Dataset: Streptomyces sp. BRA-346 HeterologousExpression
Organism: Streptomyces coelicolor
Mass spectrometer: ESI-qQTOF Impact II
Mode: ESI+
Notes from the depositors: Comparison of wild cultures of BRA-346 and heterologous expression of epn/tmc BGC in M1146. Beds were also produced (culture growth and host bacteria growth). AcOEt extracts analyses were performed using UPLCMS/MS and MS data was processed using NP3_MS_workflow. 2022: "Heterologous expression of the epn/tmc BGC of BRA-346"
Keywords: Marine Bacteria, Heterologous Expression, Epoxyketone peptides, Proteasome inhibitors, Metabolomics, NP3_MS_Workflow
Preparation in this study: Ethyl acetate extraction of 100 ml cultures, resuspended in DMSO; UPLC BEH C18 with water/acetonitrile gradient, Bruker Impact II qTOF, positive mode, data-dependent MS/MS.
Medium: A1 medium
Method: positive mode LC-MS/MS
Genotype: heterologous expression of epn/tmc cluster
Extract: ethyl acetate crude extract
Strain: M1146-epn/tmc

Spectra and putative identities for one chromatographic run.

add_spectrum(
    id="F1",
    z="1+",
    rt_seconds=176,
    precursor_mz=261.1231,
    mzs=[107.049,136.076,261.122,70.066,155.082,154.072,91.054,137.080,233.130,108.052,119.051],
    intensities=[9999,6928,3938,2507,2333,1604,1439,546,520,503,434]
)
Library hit: cyclo(tyrosyl-prolyl); C14H16N2O3; [M+H]+; OC1=NC(Cc2ccc(O)cc2)C(=O)N2CCCC12. Class: Organic acids and derivatives > Carboxylic acids and derivatives.
Annotated peaks: 70.066: C4H8N+ pyrrolinium (proline/pyrrolidine immonium); 91.054: C7H7+ benzyl/tropylium; 107.049: C7H7O+ hydroxybenzyl; 136.076: C8H10NO+ tyrosine immonium; 155.082: C7H11N2O2+ from *C1N=C(O)C2CCCN2C1=O; 233.130: C13H17N2O2+ (loss of CO); 261.122: C14H17N2O3+ (precursor)

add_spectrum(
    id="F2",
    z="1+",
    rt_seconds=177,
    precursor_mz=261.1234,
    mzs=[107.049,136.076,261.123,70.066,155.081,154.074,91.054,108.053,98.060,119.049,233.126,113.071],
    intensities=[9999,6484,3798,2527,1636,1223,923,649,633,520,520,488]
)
[M+H]+ of cyclo(tyrosyl-prolyl) (C14H16N2O3); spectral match. O=C1C(Cc2ccc(O)cc2)N=C(O)C2CCCN12. Class: Organic acids and derivatives > Carboxylic acids and derivatives.
Annotated peaks: 70.066: C4H8N+ pyrrolinium (proline/pyrrolidine immonium); 91.054: C7H7+ benzyl/tropylium; 98.060: C5H8NO+; 107.049: C7H7O+ hydroxybenzyl; 113.071: C5H9N2O+; 119.049: C8H7O+; 136.076: C8H10NO+ tyrosine immonium; 155.081: C7H11N2O2+ from *C1N=C(O)C2CCCN2C1=O; 233.126: C13H17N2O2+ (loss of CO); 261.123: C14H17N2O3+ (precursor)

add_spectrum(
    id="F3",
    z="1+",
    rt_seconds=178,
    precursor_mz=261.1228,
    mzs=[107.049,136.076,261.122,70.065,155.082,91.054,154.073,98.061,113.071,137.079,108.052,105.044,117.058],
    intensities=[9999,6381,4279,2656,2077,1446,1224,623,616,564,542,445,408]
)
C14H16N2O3, seen as [M+H]+. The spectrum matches cyclo(tyrosyl-prolyl), O=C1C(Cc2ccc(O)cc2)N=C(O)C2CCCN12 (MSI level 2). Belongs to Organic acids and derivatives > Carboxylic acids and derivatives.
Annotated peaks: 70.065: C4H8N+ pyrrolinium (proline/pyrrolidine immonium); 91.054: C7H7+ benzyl/tropylium; 98.061: C5H8NO+; 105.044: C6H5N2+; 107.049: C7H7O+ hydroxybenzyl; 113.071: C5H9N2O+; 136.076: C8H10NO+ tyrosine immonium; 155.082: C7H11N2O2+ from *C1N=C(O)C2CCCN2C1=O; 261.122: C14H17N2O3+ (precursor)

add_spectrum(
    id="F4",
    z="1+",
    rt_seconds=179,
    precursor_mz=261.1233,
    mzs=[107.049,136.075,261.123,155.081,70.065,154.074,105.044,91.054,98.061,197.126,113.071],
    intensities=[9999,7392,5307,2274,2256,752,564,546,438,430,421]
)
[M+H]+, C14H16N2O3, C1(O)=NC(Cc2ccc(O)cc2)C(=O)N2CCCC12, cyclo(tyrosyl-prolyl) [level 2]. Belongs to Organic acids and derivatives > Carboxylic acids and derivatives.
Annotated peaks: 70.065: C4H8N+ pyrrolinium (proline/pyrrolidine immonium); 91.054: C7H7+ benzyl/tropylium; 105.044: C6H5N2+; 107.049: C7H7O+ hydroxybenzyl; 113.071: C5H9N2O+; 136.075: C8H10NO+ tyrosine immonium; 155.081: C7H11N2O2+ from *C1N=C(O)C2CCCN2C1=O; 261.123: C14H17N2O3+ (precursor)

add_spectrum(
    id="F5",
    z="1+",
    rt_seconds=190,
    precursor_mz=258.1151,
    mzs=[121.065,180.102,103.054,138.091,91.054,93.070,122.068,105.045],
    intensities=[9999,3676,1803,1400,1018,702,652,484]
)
The ion is C12H20NO3S+.
Annotated peaks: 91.054: C7H7+; 93.070: C7H9+; 103.054: C8H7+; 121.065: C8H9O+; 138.091: C8H12NO+; 180.102: C10H14NO2+ (loss of C2H6OS)

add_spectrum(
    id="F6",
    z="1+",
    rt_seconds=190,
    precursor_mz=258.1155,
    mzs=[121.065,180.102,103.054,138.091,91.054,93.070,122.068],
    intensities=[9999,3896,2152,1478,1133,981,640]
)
The ion is C12H20NO3S+.
Annotated peaks: 91.054: C7H7+; 93.070: C7H9+; 103.054: C8H7+; 121.065: C8H9O+; 138.091: C8H12NO+; 180.102: C10H14NO2+ (loss of C2H6OS)

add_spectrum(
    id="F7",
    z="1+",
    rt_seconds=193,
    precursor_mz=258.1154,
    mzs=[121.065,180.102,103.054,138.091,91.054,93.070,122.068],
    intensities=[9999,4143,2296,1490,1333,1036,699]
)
The ion is C12H20NO3S+.
Annotated peaks: 91.054: C7H7+; 93.070: C7H9+; 103.054: C8H7+; 121.065: C8H9O+; 138.091: C8H12NO+; 180.102: C10H14NO2+ (loss of C2H6OS)

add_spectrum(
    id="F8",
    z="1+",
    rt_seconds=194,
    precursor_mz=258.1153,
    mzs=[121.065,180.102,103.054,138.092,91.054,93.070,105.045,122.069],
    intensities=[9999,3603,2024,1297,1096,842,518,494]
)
The ion is C12H20NO3S+.
Annotated peaks: 91.054: C7H7+; 93.070: C7H9+; 103.054: C8H7+; 121.065: C8H9O+; 138.092: C8H12NO+; 180.102: C10H14NO2+ (loss of C2H6OS)

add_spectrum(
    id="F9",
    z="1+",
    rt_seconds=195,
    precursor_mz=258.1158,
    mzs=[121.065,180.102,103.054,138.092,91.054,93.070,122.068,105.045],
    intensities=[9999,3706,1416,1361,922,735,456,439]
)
The ion is C12H20NO3S+.
Annotated peaks: 91.054: C7H7+; 93.070: C7H9+; 103.054: C8H7+; 121.065: C8H9O+; 138.092: C8H12NO+; 180.102: C10H14NO2+ (loss of C2H6OS)

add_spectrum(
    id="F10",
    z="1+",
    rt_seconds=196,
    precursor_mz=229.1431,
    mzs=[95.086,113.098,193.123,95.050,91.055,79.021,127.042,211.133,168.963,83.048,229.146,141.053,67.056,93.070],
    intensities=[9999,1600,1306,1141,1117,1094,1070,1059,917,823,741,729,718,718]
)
The ion is C12H21O4+.
Annotated peaks: 83.048: C5H7O+; 91.055: C7H7+; 93.070: C7H9+; 95.050: C6H7O+; 95.086: C7H11+; 141.053: C7H9O3+ (loss of C5H12O); 193.123: C12H17O2+ (loss of 2 H2O); 211.133: C12H19O3+ (loss of H2O)

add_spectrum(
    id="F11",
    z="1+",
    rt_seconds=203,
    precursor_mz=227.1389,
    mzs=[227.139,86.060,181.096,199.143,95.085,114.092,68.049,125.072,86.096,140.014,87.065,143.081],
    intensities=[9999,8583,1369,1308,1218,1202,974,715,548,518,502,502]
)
C11H19N2O3+; most likely C11H18N2O3 as [M+H]+. No structure assigned.
Annotated peaks: 68.049: C4H6N+; 86.060: C4H8NO+; 86.096: C5H12N+; 95.085: C7H11+; 114.092: C6H12NO+; 125.072: C6H9N2O+; 143.081: C6H11N2O2+ (loss of C5H8O); 181.096: C9H13N2O2+ (loss of C2H6O); 199.143: C10H19N2O2+ (loss of CO); 227.139: C11H19N2O3+ (precursor)

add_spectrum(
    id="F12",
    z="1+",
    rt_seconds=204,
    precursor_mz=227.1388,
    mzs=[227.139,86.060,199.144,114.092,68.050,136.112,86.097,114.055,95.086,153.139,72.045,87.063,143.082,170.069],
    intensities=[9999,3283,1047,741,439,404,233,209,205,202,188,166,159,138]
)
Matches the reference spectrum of cyclo(L-Leu-L-4-Hyp). Formula C11H18N2O3, ion [M+H]+, structure CC(C)CC1NC(=O)C2CC(O)CN2C1=O. A positional isomer or stereoisomer could give the same spectrum. Class: Carboxylic acids and derivatives.
Annotated peaks: 68.050: C4H6N+; 72.045: C3H6NO+; 86.060: C4H8NO+; 86.097: C5H12N+; 114.055: C5H8NO2+; 114.092: C6H12NO+; 136.112: C9H14N+ (loss of C2H5NO3); 143.082: C6H11N2O2+ (loss of C5H8O); 153.139: C9H17N2+ (loss of C2H2O3); 199.144: C10H19N2O2+ (loss of CO); 227.139: C11H19N2O3+ (precursor)
